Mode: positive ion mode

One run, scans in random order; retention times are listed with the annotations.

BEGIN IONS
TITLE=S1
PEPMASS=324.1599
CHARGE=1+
324.1591 425 C20H22NO3+ precursor
307.1536 77
306.1494 198 C20H20NO2+
281.1734 81
281.1399 71
280.1699 250 C19H22NO+
245.0959 211 C18H13O+
207.0817 90 C15H11O+
198.1864 68
180.8577 72
159.2079 74
112.0709 59
84.0809 196 C5H10N+
58.0656 999 C3H8N+
END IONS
Likely formula C20H21NO3 ([M+H]+, ion C20H22NO3+). Confidence 0.76. Retention time: 3.0 min.
Structure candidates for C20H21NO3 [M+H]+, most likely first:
CN(C)CCC=C1c2ccccc2COc2ccc(C(=O)O)cc21 (40%)
something else (60%)

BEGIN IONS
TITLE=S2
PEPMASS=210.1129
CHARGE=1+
210.1129 999 C11H16NO3+ precursor
195.8277 38
192.1024 394 C11H14NO2+
178.0867 373 C10H12NO2+
174.1091 38
168.0770 55
151.0392 75 C8H7O3+
150.0917 122 C9H12NO+
146.0302 49
114.0773 45
86.0964 42 C5H12N+
80.9480 111
58.0656 57 C3H8N+
END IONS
Likely formula C11H15NO3 ([M+H]+, ion C11H16NO3+). Confidence 0.74. Retention time: 2.4 min.

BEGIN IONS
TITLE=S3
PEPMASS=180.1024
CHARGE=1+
180.1023 999 C10H14NO2+ precursor
163.0949 14
162.0916 120 C10H12NO+
136.1126 10 C9H14N+
134.0968 9 C9H12N+
129.9794 6
111.9686 21
108.0810 11 C7H10N+
END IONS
Likely formula C10H13NO2 ([M+H]+, ion C10H14NO2+). Confidence 0.92. Retention time: 2.7 min.

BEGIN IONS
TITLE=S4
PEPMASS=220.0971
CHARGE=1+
220.0971 999 C12H14NO3+ precursor
202.0869 48 C12H12NO2+
193.1058 12
192.1023 112 C11H14NO2+
192.0659 13 C10H10NO3+
178.1229 75
178.0865 37 C10H12NO2+
176.0711 21 C10H10NO2+
174.0918 29 C11H12NO+
172.0757 19 C11H10NO+
163.0391 14 C9H7O3+
148.0761 41 C9H10NO+
136.0760 9 C8H10NO+
135.0444 19 C8H7O2+
119.0495 63 C8H7O+
110.0955 8
95.9697 10
91.0544 23 C7H7+
90.9767 85
59.0734 8
58.0656 51 C3H8N+
END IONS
Composition C12H14NO3+; not identified further. Confidence 0.98. Retention time: 1.2 min.

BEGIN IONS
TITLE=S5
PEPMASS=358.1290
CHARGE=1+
358.1285 115 C19H20NO6+ precursor
315.1424 91
314.1392 431 C18H20NO4+
287.1107 36
286.1075 171 C16H16NO4+
285.1001 104 C16H15NO4+•
284.0925 29
212.1034 110
211.0996 999 C14H13NO+•
210.0917 49 C14H12NO+
178.2168 21
133.0867 27
103.0392 29
91.8897 28
89.0598 25
87.0443 27
END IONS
Best formula C19H19NO6 as [M+H]+; not identified further. Retention time: 2.2 min.

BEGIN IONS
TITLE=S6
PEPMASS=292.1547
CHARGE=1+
292.1546 999 C16H22NO4+ precursor
274.1436 105 C16H20NO3+
264.1229 45 C14H18NO4+
260.8758 22
258.1729 19
246.1123 35 C14H16NO3+
228.1020 153 C14H14NO2+
225.8263 20
201.1110 24
200.1077 85 C13H14NO+
192.8688 18
172.7871 17
139.8784 16
129.9465 18
END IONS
Likely formula C16H21NO4 ([M+H]+, ion C16H22NO4+). Confidence 0.93. Retention time: 2.9 min.

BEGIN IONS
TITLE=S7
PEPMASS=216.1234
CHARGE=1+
216.1230 120 C10H18NO4+ precursor
212.9041 25
201.8456 24
192.9781 47
184.0975 66 C9H14NO3+
176.9722 55
157.1057 104
156.1022 999 C8H14NO2+
101.0598 74 C5H9O2+
94.0193 25
91.8900 23
86.0602 68 C4H8NO+
84.9599 24
80.9480 136
71.0495 59 C4H7O+
70.0656 79 C4H8N+
END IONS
Likely formula C10H17NO4 ([M+H]+, ion C10H18NO4+). Confidence 0.91. Retention time: 2.2 min.

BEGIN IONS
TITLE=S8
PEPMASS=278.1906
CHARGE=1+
278.1906 999 C20H24N+ precursor
234.1361 68
233.1327 359 C18H17+
231.1172 8
219.1127 8
218.1092 49 C17H14+•
207.1173 8 C16H15+ (piece *C=C1c2ccccc2CCc2ccccc21)
205.1017 52 C16H13+ (piece *C=C1c2ccccc2CCc2ccccc21)
204.0939 15
193.1022 9 C15H13+
192.0888 19
191.0860 116 C15H11+
179.0862 31 C14H11+
178.0781 22
156.0889 12
155.0858 78 C12H11+
141.0702 11 C11H9+
129.0702 29 C10H9+
118.0734 22
117.0701 256 C9H9+
106.0734 18
105.0701 276 C8H9+
92.0577 24
91.0543 344 C7H7+ benzyl/tropylium
84.0809 91 C5H10N+
58.0657 36 C3H8N+ dimethyliminium
END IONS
Amitriptyline, C20H23N, [M+H]+, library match (level 2). SMILES c1ccc2c(c1)C(=CCCN(C)C)c1ccccc1CC2. (Benzenoids > Dibenzocycloheptenes). Retention time: 3.8 min.

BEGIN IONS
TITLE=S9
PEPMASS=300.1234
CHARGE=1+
287.1112 94
286.1077 554 C16H16NO4+
269.1006 174
268.0971 999 C16H14NO3+
END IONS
Likely formula C17H17NO4 ([M+H]+, ion C17H18NO4+). Class: Coumarins and derivatives. Confidence 0.97. Retention time: 4.3 min.
Structure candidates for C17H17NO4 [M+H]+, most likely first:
COC(=O)c1cc2cc3c4c(c2oc1=O)CCCN4CCC3 (in silico) (20%)
something else (80%)

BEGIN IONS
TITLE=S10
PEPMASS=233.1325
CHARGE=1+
233.1327 999 C18H17+ precursor
219.1126 27
218.1093 101 C17H14+•
210.9515 19
205.1016 91 C16H13+
204.0939 33
191.0860 129 C15H11+
176.0825 16
164.9206 29
157.0683 17
155.0859 89 C12H11+
131.1178 15
117.0701 188 C9H9+
113.9642 18
106.0733 20
105.0701 246 C8H9+
98.0684 16
97.0649 17
96.9219 19
92.0575 27
91.8900 17
91.0543 474 C7H7+
END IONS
Composition C18H17+; not identified further. Confidence 1.00. Retention time: 3.8 min.
Structure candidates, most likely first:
C=CC=C1c2ccccc2CCc2ccccc21 as [M+H]+ (11%)
OCCC=C1c2ccccc2CCc2ccccc21 as [M+H-H2O]+ (3%)
something else (86%)

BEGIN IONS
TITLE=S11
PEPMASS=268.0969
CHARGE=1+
268.0970 999 C16H14NO3+ precursor
240.1024 12 C15H14NO2+
213.1108 16
212.1074 103 C14H14NO+
184.1125 32 C13H14N+
END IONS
Composition C16H14NO3+; not identified further. Class: Coumarins and derivatives. Confidence 0.99. Retention time: 4.6 min.
Structure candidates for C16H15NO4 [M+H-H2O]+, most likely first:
Coumarin 343, O=C(O)c1cc2cc3c4c(c2oc1=O)CCCN4CCC3 (30%)
something else (70%)

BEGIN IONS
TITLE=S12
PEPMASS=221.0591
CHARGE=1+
221.0590 999 C10H10ClN4+ precursor
187.0939 40
186.0906 388 C10H10N4+•
185.0826 148 C10H9N4+
178.1230 39
169.0637 8
163.0392 11
135.0445 13
119.0494 51
108.0683 30
107.0609 8
91.0546 11
90.9767 30
58.0656 46
END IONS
Likely formula C10H9ClN4 ([M+H]+, ion C10H10ClN4+). Confidence 0.92. Retention time: 2.8 min.
Structure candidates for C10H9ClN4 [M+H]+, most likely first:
4-N-(5-chloropyrimidin-2-yl)benzene-1,4-diamine, Nc1ccc(Nc2ncc(Cl)cn2)cc1 (23%)
Nc1ccc(Nc2nccc(Cl)n2)cc1 (in silico) (12%)
4-N-(6-chloropyridazin-3-yl)benzene-1,4-diamine, Nc1ccc(Nc2ccc(Cl)nn2)cc1 (3%)
something else (62%)

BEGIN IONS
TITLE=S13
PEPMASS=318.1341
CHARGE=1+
291.1060 185
290.1026 999 C15H16NO5+
273.0953 74
272.0919 525 C15H14NO4+
244.0970 32
228.1023 93 C14H14NO2+
200.1075 75 C13H14NO+
END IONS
Likely formula C17H19NO5 ([M+H]+, ion C17H20NO5+). Confidence 0.88. Retention time: 3.7 min.

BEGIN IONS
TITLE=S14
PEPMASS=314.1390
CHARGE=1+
287.1110 35
286.1075 182 C16H16NO4+
269.1004 186
268.0970 999 C16H14NO3+
END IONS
C18H19NO4, seen as [M+H]+; assigned to Coumarin 314, CCOC(=O)c1cc2cc3c4c(c2oc1=O)CCCN4CCC3. Class: Coumarins and derivatives. Confidence 0.93. Retention time: 4.6 min.
Structure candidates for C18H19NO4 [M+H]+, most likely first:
Coumarin 314, CCOC(=O)c1cc2cc3c4c(c2oc1=O)CCCN4CCC3 (93%)
something else (7%)
